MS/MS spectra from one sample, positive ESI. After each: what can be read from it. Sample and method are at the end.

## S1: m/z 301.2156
**minor** 67.0547	81.0705 [C6H9+]	95.0163	95.0858	107.0495	107.0857 [C8H11+ (C12H18O2 lost)]	109.0653	109.1015 [C8H13+ (C12H16O2 lost)]	123.1171	133.1014 [C10H13+ (C10H16O2 lost)]	147.0803	151.1120	161.0958 [C11H13O+ (C9H16O lost)]	185.0961 [C13H13O+ (C7H16O lost)]	189.0908 [C12H13O2+ (C8H16 lost)]	203.1067	241.1584 [C17H21O+ (C3H8O lost)]	283.2054
**major** 121.0650 [C8H9O+ (C12H20O lost)]	149.0962 [C10H13O+ (C10H16O lost)]	259.1691 [C17H23O2+ (C3H6 lost)]	301.2154 [precursor]
-> Ion formula C20H29O2+; adduct and structure open. It comes off at 13.9 min.

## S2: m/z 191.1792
**minor** 69.0453	69.0705 [C5H9+ (C9H14 lost)]	78.9852	81.0704 [C6H9+ (C8H14 lost)]	83.0860 [C6H11+ (C8H12 lost)]	93.0704 [C7H9+ (C7H14 lost)]	96.9957	97.1015 [C7H13+ (C7H10 lost)]	113.9639	141.9588	149.9560	167.9630	173.0742
**major** 71.0610	95.0860 [C7H11+ (C7H12 lost)]	105.9633	107.0859 [C8H11+ (C6H12 lost)]	109.1016 [C8H13+ (C6H10 lost)]	121.1014 [C9H13+ (C5H10 lost)]	135.1169 [C10H15+ (C4H8 lost)]	149.1326 [C11H17+ (C3H6 lost)]	191.1794 [precursor]
-> Ion formula C14H23+; adduct and structure open. It comes off at 12.9 min.

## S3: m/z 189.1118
**minor** 55.0549 [C4H7+ (C5H10O4 lost)]	72.0161	83.0495 [C5H7O+ (C4H10O3 lost)]	83.0863	96.9957	105.9514	115.0406	116.0088	118.9495	120.9652	121.9729	147.0220	149.9618	165.9630	171.1014
**major** 69.0454	101.0601 [C5H9O2+ (C4H8O2 lost)]	111.0443 [C6H7O2+ (C3H10O2 lost)]	126.0476	129.0547 [C6H9O3+ (C3H8O lost)]	147.0651 [C6H11O4+ (C3H6 lost)]
-> C9H17O4+; most likely C9H16O4 as [M+H]+. No structure assigned. Class: Fatty Acyls. It comes off at 13.2 min.
Possible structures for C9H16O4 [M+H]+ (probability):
  23% 6-oxo-6-propoxyhexanoic acid, CCCOC(=O)CCCCC(=O)O
  6% propyl 2,3-dihydroxy-4-methylpent-3-enoate, CCCOC(=O)C(O)C(O)=C(C)C
  71% something else

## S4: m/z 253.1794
**minor** 69.0704 [C5H9+ (C10H16O3 lost)]	71.0862 [C5H11+ (C10H14O3 lost)]	81.0703 [C6H9+ (C9H16O3 lost)]	95.0858 [C7H11+ (C8H14O3 lost)]	109.1014 [C8H13+ (C7H12O3 lost)]	188.9155	191.1103	200.1154	210.1287	224.9363	235.1688
**major** 57.0705 [C4H9+ (C11H16O3 lost)]	141.0546 [C7H9O3+ (C8H16 lost)]	179.1064 [C11H15O2+ (C4H10O lost)]	180.1183	189.1233	192.1179	197.1171 [C11H17O3+ (C4H8 lost)]	201.1230	206.9253	229.9416	253.1793 [precursor]
-> Ion formula C15H25O3+; adduct and structure open. It comes off at 13.4 min.

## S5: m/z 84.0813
**major** 53.0029	56.0501 [C3H6N+ (C2H4 lost)]	57.0536	84.0812 [precursor]
-> Ion formula C5H10N+; adduct and structure open. It comes off at 14.8 min.
Possible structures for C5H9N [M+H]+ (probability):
  19% Pentanenitrile, CCCCC#N
  4% 2-methyl-3-methylideneazetidine, C=C1CNC1C
  77% something else

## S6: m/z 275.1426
**minor** 57.0705 [C4H9+]	91.0547 [C7H7+ (C13H12O lost)]	105.0338 [C7H5O+ (C13H14 lost)]	143.0491 [C10H7O+ (C10H12 lost)]	145.0648 [C10H9O+ (C10H10 lost)]	155.0854 [C12H11+ (C8H8O lost)]	157.0647 [C11H9O+ (C9H10 lost)]	169.1007	171.0804 [C12H11O+ (C8H8 lost)]	190.0620	197.0963 [C14H13O+ (C6H6 lost)]	205.0858	215.0703	217.1010 [C17H13+ (C3H6O lost)]	233.0803	233.1325 [C18H17+ (C2H2O lost)]	242.1084	257.1172	257.1316
**major** 105.0702 [C8H9+ (C12H10O lost)]	129.0700 [C10H9+ (C10H10O lost)]	275.1427 [precursor]
-> Ion formula C20H19O+; adduct and structure open. It comes off at 13.8 min.

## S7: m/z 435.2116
**minor** 71.0499	83.8910	160.9228	196.8789	203.0444 [C6H13NaO4P+]	387.2564
**major** 115.0757 [C6H11O2+]	146.9817 [C2H5NaO4P+]	221.0550 [C6H15NaO5P+]	321.1435 [C12H27NaO6P+ (C6H10O2 lost)]	435.2113 [precursor]
-> C18H37NaO8P+; most likely C18H37O8P as [M+Na]+. No structure assigned. Class: Organic phosphoric acids and derivatives. It comes off at 14.0 min.
Possible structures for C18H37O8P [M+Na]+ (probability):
  11% bis(2-butoxyethyl) 2-(4-oxobutoxy)ethyl phosphate, CCCCOCCOP(=O)(OCCOCCCC)OCCOCCCC=O
  8% CCCCOCCOP(=O)(OCCOCCCC)OCCOC(=O)CCC (in silico)
  3% CCCCOCCOP(=O)(OCCOCCCC)OCCOC(=O)C(C)C (in silico)
  78% something else

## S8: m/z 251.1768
**minor** 57.0706	83.0861	125.0366	139.0518	151.1117	186.9180	209.9337	222.9389	245.9551
**major** 195.1145 [C8H20O3P+ (C4H8 lost)]	204.9285	223.1458 [C10H24O3P+ (C2H4 lost)]	227.9446	251.1770 [precursor]
-> C12H28O3P+; most likely C12H27O3P as [M+H]+. No structure assigned. Class: Organic phosphonic acids and derivatives. It comes off at 14.3 min.
Possible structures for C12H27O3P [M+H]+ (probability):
  48% 1-diethoxyphosphoryloctane, CCCCCCCCP(=O)(OCC)OCC
  52% something else

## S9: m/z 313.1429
**minor** 54.0611	57.0706 [C4H9+]	67.0548 [C5H7+]	69.0704	71.0861	77.0060	85.0653	95.0164	113.0600 [C6H9O2+]	131.0700	205.0858	217.2647	226.8027	299.0622
**major** 91.0547 [C7H7+]	149.0234 [C8H5O3+ (C11H16O lost)]
-> Ion formula C19H21O4+; adduct and structure open. It comes off at 14.7 min.

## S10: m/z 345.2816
**minor** 55.0549 [C4H7+]	57.0706 [C4H9+]	67.0549 [C5H7+]	71.0863 [C5H11+]	97.0133	97.1018 [C7H13+]	109.1014 [C8H13+]	147.0836 [C7H15OS+ (C13H26O lost)]	161.0986	173.0993 [C9H17OS+ (C11H24O lost)]	249.2572	289.1049	322.2281
**major** 69.0706 [C5H9+]	77.0060 [C2H5OS+]	81.0705 [C6H9+]	83.0862 [C6H11+]	95.0163 [C2H7O2S+]	95.0861 [C7H11+]	118.0321	309.2610 [C20H37S+ (2 H2O lost)]	327.2717 [C20H39OS+ (H2O lost)]
-> Ion C20H41O2S+; neutral C20H40O2S, RDBE 1; structure open. It comes off at 14.5 min.

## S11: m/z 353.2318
**minor** 95.0862 [C7H11+]	163.1117 [C11H15O+ (C9H18O4 lost)]	213.1638	215.1433	217.2736	265.1795 [C16H25O3+ (C4H8O2 lost)]
**major** 57.0706 [C4H9+]	77.0059	95.0163	107.0860 [C8H11+]	149.0961 [C10H13O+]	191.1069 [C12H15O2+ (C8H18O3 lost)]	201.1635 [C15H21+ (C5H12O5 lost)]	219.1017	229.1585	247.1691 [C16H23O2+ (C4H10O3 lost)]	257.1534 [C17H21O2+ (C3H12O3 lost)]	275.1640 [C17H23O3+ (C3H10O2 lost)]	293.1745 [C17H25O4+ (C3H8O lost)]	307.2271 [C19H31O3+ (CH2O2 lost)]	311.1855 [C17H27O5+ (C3H6 lost)]	353.2286
-> C20H33O5+; most likely C20H32O5 as [M+H]+. No structure assigned. It comes off at 14.5 min.

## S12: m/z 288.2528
**minor** 57.0706	70.0657 [C4H8N+]	71.0862 [C5H11+]	95.0861 [C7H11+ (C9H23NO3 lost)]	228.1463	270.2426 [C16H32NO2+ (H2O lost)]
**major** 88.0762 [C4H10NO+]	106.0866 [C4H12NO2+ (C12H22O lost)]	227.2004 [C14H27O2+ (C2H7NO lost)]	288.2531 [precursor]
-> [M+H]+ of Lauryl diethanolamide (C16H33NO3); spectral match. C(CCC)CCCCCCCC(=O)N(CCO)CCO Branching and double-bond position are not determined by this spectrum. (Lipids and lipid-like molecules > Fatty Acyls). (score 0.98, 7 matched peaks). It comes off at 13.6 min.

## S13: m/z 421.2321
**minor** 141.0885 [C6H14NaO2+]	203.0444 [C6H13NaO4P+]	221.0550 [C6H15NaO5P+]
**major** 146.9819 [C2H5NaO4P+]	321.1437 [C12H27NaO6P+ (C6H12O lost)]	421.2324 [precursor]
-> C18H39NaO7P+; most likely C18H39O7P as [M+Na]+. No structure assigned. Class: Organic phosphoric acids and derivatives. It comes off at 14.6 min.
Possible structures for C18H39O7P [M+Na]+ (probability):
  17% Tri(butoxyethyl)phosphate, CCCCOCCOP(=O)(OCCOCCCC)OCCOCCCC
  83% something else

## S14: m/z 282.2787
**minor** 57.0705 [C4H9+]	71.0861 [C5H11+]	81.0703 [C6H9+]	95.0860 [C7H11+ (C11H25NO lost)]	100.0760 [C5H10NO+ (C13H26 lost)]	107.0857 [C8H11+ (C10H25NO lost)]	109.1017 [C8H13+ (C10H23NO lost)]	111.0806 [C7H11O+ (C11H25N lost)]	114.0916 [C6H12NO+ (C12H24 lost)]	121.1012 [C9H13+ (C9H23NO lost)]	125.0963 [C8H13O+ (C10H23N lost)]	128.1071 [C7H14NO+ (C11H22 lost)]	135.1169 [C10H15+ (C8H21NO lost)]	149.1328 [C11H17+ (C7H19NO lost)]	217.8707
**major** 69.0705 [C5H9+]	83.0861 [C6H11+ (C12H25NO lost)]	97.1017 [C7H13+ (C11H23NO lost)]	111.1171 [C8H15+ (C10H21NO lost)]	247.2422 [C18H31+ (H2O + NH3 lost)]	265.2525 [C18H33O+ (NH3 lost)]	282.2790 [precursor]
-> [M+H]+ of FA 18:1 amide, C18H35NO; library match, given at the level the spectrum supports. It comes off at 14.7 min.

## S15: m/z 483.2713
**minor** 57.0343	57.0707	67.0549	69.0704 [C5H9+]	74.9035	81.0706 [C6H9+]	83.0861 [C6H11+]	93.0704	98.9845 [H4O4P+]	121.1011 [C9H13+]	127.0420	140.1659	174.9309	199.9771	226.8355	238.7690	263.1172	442.2998	447.2499	457.8505
**major** 155.0106 [C3H8O5P+]	311.2579 [C19H35O3+ (C3H9O6P lost)]
-> C22H44O9P+; most likely C22H43O9P as [M+H]+. No structure assigned. Class: Glycerophospholipids. It comes off at 14.3 min.

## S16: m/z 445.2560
**minor** 155.0273	167.1042 [C8H16NaO2+]	171.0055	185.1148 [C8H18NaO3+]	189.0159 [C8H6NaO4+]	257.0375	274.8258	300.8003	301.1410 [C16H22NaO4+ (C8H16O2 lost)]	321.3281	349.8422	405.8163
**major** 333.1306 [C16H22NaO6+ (C8H16 lost)]	445.2561 [precursor]
-> C24H38NaO6+; most likely C24H38O6 as [M+Na]+. No structure assigned. It comes off at 14.7 min.

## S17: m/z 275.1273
**minor** 71.0863 [C5H11+]	105.0339 [C7H5O+ (C9H14O3 lost)]	105.0701 [C8H9+ (C8H10O4 lost)]	129.0701 [C10H9+ (C6H10O4 lost)]	131.0855 [C10H11+ (C6H8O4 lost)]	145.0648 [C10H9O+ (C6H10O3 lost)]	177.0924 [C11H13O2+ (C5H6O2 lost)]	187.0757 [C12H11O2+ (C4H8O2 lost)]	197.0961 [C14H13O+ (C2H6O3 lost)]	214.0628	214.0986	215.0701 [C13H11O3+ (C3H8O lost)]	225.0913 [C15H13O2+ (CH6O2 lost)]	225.1362	232.1093	242.0939	257.1167	260.1046 [C15H16O4+•]
**major** 190.0623 [C11H10O3+•]	205.0858 [C12H13O3+ (C4H6O lost)]	233.0808 [C13H13O4+ (C3H6 lost)]	275.1277 [precursor]
-> Ion formula C16H19O4+; adduct and structure open. It comes off at 13.9 min.

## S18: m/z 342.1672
**minor** 67.0549 [C5H7+]	69.0705	77.0060	79.0548	81.0705 [C6H9+]	82.0738	93.0703 [C7H9+]	95.0164	95.0860 [C7H11+]	96.0894	109.1016 [C8H13+]	121.1013	122.1046	133.0319	135.1170	136.1201	232.1433	301.2139
**major** 171.0052	189.0159 [C8H6NaO4+ (C10H19N lost)]	301.1409 [C16H22NaO4+ (C2H3N lost)]	324.2427
-> Ion formula C18H25NNaO4+; adduct and structure open. Another ion of the same compound would help confirm this. It comes off at 14.0 min.

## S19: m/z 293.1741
**minor** 61.0780	71.0861 [C5H11+]	95.0859 [C7H11+ (C10H14O4 lost)]	123.1168	151.1118 [C10H15O+ (C7H10O3 lost)]	181.0494	203.1431 [C14H19O+ (C3H6O3 lost)]	205.9287	228.9451	229.1112	247.1685	275.2009	278.7107
**major** 57.0706 [C4H9+]	87.0082 [C3H3O3+]	163.1117 [C11H15O+ (C6H10O3 lost)]	191.1067 [C12H15O2+ (C5H10O2 lost)]	209.1168	219.1743 [C15H23O+ (C2H2O3 lost)]	237.1121 [C13H17O4+ (C4H8 lost)]	265.1796 [C16H25O3+ (CO lost)]	293.1744 [precursor]
-> C17H25O4+; most likely C17H24O4 as [M+H]+. No structure assigned. It comes off at 13.7 min.
Possible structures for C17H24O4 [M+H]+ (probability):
  48% 3-(3,5-ditert-butyl-4-hydroxyphenyl)-2-oxopropanoic acid, CC(C)(C)c1cc(CC(=O)C(=O)O)cc(C(C)(C)C)c1O
  52% something else

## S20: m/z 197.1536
**minor** 69.0704 [C5H9+ (C7H12O2 lost)]	71.0861 [C5H11+ (C7H10O2 lost)]	81.0703 [C6H9+ (C6H12O2 lost)]	83.0861 [C6H11+ (C6H10O2 lost)]	84.9603	85.0653 [C5H9O+ (C7H12O lost)]	99.0808 [C6H11O+ (C6H10O lost)]	109.1016 [C8H13+ (C4H8O2 lost)]	113.9638	123.1171 [C9H15+ (C3H6O2 lost)]	127.0754 [C7H11O2+ (C5H10 lost)]	151.1483 [C11H19+ (CH2O2 lost)]	179.1067
**major** 57.0705 [C4H9+ (C8H12O2 lost)]	71.0498 [C4H7O+ (C8H14O lost)]	85.1017 [C6H13+ (C6H8O2 lost)]	95.0859 [C7H11+ (C5H10O2 lost)]	105.0339	113.0965 [C7H13O+ (C5H8O lost)]	119.0493	141.0910 [C8H13O2+ (C4H8 lost)]	197.1536 [precursor]
-> Ion formula C12H21O2+; adduct and structure open. It comes off at 13.5 min.

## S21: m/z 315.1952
**minor** 131.0858 [C10H11+ (C10H16O3 lost)]	145.0647 [C10H9O+ (C10H18O2 lost)]	147.0807 [C10H11O+ (C10H16O2 lost)]	157.0652	171.0803 [C12H11O+ (C8H16O2 lost)]	173.0961 [C12H13O+ (C8H14O2 lost)]	209.1326 [C16H17+ (C4H10O3 lost)]	213.1273 [C15H17O+ (C5H10O2 lost)]	227.1430 [C16H19O+ (C4H8O2 lost)]	227.1794 [C17H23+ (C3H4O3 lost)]	251.1790	269.1898 [C19H25O+ (CH2O2 lost)]	273.1488 [C17H21O3+ (C3H6 lost)]
**major** 187.1118 [C13H15O+ (C7H12O2 lost)]	199.1117 [C14H15O+ (C6H12O2 lost)]	315.1952 [precursor]
-> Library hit: 1,4a-dimethyl-9-oxo-7-propan-2-yl-3,4,10,10a-tetrahydro-2H-phenanthrene-1-carboxylic acid; C20H26O3; [M+H]+; CC(C)c1ccc2c(c1)C(=O)CC1C(C)(C(=O)O)CCCC21C. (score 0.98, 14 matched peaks). It comes off at 13.9 min.

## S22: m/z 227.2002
**major** 57.0705 [C4H9+ (C10H18O2 lost)]	69.0705 [C5H9+ (C9H18O2 lost)]	81.0704 [C6H9+ (C8H18O2 lost)]	83.0862 [C6H11+ (C8H16O2 lost)]	85.0653 [C5H9O+ (C9H18O lost)]	93.0703 [C7H9+ (C7H18O2 lost)]	95.0860 [C7H11+ (C7H16O2 lost)]	97.1015 [C7H13+ (C7H14O2 lost)]	99.0807 [C6H11O+ (C8H16O lost)]	100.1126	107.0858 [C8H11+ (C6H16O2 lost)]	109.1015 [C8H13+ (C6H14O2 lost)]	117.9799	121.1015 [C9H13+ (C5H14O2 lost)]	123.1171 [C9H15+ (C5H12O2 lost)]	135.1169	149.1324 [C11H17+ (C3H10O2 lost)]	151.1482 [C11H19+ (C3H8O2 lost)]	153.1273 [C10H17O+ (C4H10O lost)]	161.9695	191.1795 [C14H23+ (2 H2O lost)]	227.2006 [precursor]
-> C14H27O2+; most likely C14H26O2 as [M+H]+. No structure assigned. It comes off at 13.1 min.

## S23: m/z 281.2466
**major** 57.0705 [C4H9+]	67.0549 [C5H7+]	69.0704 [C5H9+]	71.0861 [C5H11+]	81.0703 [C6H9+]	83.0859 [C6H11+ (C12H22O2 lost)]	85.0653 [C5H9O+ (C13H24O lost)]	95.0858 [C7H11+ (C11H22O2 lost)]	99.0444 [C5H7O2+ (C13H26 lost)]	109.1014 [C8H13+ (C10H20O2 lost)]	135.1170 [C10H15+ (C8H18O2 lost)]	173.0737	208.1493	217.1544	219.1744 [C15H23O+ (C3H10O lost)]	223.2053	229.9043	245.1128	245.2258	263.2358	264.1078	281.2479 [precursor]
-> Ion formula C18H33O2+; adduct and structure open. It comes off at 13.8 min.

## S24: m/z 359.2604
**minor** 109.1015 [C8H13+]	121.0313 [C4H9O2S+]	121.1014 [C9H13+]	123.1169 [C9H15+]	133.0314 [C5H9O2S+]	135.1166 [C10H15+]	143.1046	184.1989	185.2091	190.0985	280.2189	337.6927
**major** 67.0548 [C5H7+]	77.0058 [C2H5OS+]	81.0704 [C6H9+]	95.0163 [C2H7O2S+]	95.0859 [C7H11+]	107.0855 [C8H11+]	125.0600 [C7H9O2+]	143.0703 [C7H11O3+]	323.2403 [C20H35OS+ (2 H2O lost)]	341.2509 [C20H37O2S+ (H2O lost)]
-> Formula only (level 4): ion C20H39O3S+; adduct uncertain. It comes off at 13.3 min.

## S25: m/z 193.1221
**minor** 71.0610	81.0703	95.0861	107.9602	109.0652 [C7H9O+ (C5H8O lost)]	111.0097	125.9646	128.0193	129.0197	151.9500	175.1480
**major** 57.0706 [C4H9+ (C8H8O2 lost)]	137.0597 [C8H9O2+ (C4H8 lost)]	193.1223 [precursor]
-> C12H17O2+; most likely C12H16O2 as [M+H]+. No structure assigned. Class: Benzene and substituted derivatives. It comes off at 12.8 min.
Possible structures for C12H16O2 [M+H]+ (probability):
  10% 3-tert-butyl-4-methoxybenzaldehyde, COc1ccc(C=O)cc1C(C)(C)C
  5% 5-tert-butyl-2-methoxybenzaldehyde, COc1ccc(C(C)(C)C)cc1C=O
  85% something else

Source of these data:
Instrument: Q Exactive
Run type: blank
Method: C18 reversed phase UPLC, positive mode, Q Exactive
Title: Massive Cotton pos gutcontent faeces
